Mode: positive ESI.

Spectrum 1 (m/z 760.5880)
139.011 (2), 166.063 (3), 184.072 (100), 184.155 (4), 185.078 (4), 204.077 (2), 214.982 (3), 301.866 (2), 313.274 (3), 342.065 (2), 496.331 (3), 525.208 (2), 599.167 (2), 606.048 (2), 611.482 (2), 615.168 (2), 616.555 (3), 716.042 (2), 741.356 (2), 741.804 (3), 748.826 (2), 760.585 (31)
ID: Level 3: PC 34:1 | C42H82NO8P | [M+H]+. RT = 450 s.
Peaks:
  m/z 760.585 precursor
  m/z 184.072 C5H15NO4P+

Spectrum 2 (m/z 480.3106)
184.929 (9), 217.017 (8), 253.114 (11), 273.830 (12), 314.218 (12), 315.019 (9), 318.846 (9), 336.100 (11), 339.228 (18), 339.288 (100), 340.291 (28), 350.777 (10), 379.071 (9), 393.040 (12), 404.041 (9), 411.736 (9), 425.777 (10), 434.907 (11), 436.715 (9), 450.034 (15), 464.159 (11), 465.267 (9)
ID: Fragments are those of a lysophosphatidylethanolamine. Mass fits LPE 18:1, C23H46NO7P, as [M+H]+. RT = 454 s.
Peaks:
  m/z 339.288 C21H39O3+
  m/z 339.228 C16H36O5P+

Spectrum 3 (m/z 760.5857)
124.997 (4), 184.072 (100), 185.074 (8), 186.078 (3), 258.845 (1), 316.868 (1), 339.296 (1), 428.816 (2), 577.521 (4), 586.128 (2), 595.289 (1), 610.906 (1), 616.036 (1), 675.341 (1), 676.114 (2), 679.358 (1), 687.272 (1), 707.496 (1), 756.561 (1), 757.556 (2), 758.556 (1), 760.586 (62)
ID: Level 3: PC 34:1 | C42H82NO8P | [M+H]+. RT = 479 s.
Peaks:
  m/z 760.586 precursor
  m/z 184.072 C5H15NO4P+

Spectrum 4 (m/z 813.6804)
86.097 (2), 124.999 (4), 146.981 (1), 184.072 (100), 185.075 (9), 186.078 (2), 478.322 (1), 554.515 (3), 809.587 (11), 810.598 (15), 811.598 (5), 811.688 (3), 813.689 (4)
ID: Fragments are those of a sphingomyelin. Mass fits SM 42:2;O2, C47H93N2O6P, as [M+H]+. RT = 634 s.
Peaks:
  m/z 813.689 precursor
  m/z 184.072 C5H15NO4P+

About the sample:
Mass spectrometer: maXis
Run type: blank
Data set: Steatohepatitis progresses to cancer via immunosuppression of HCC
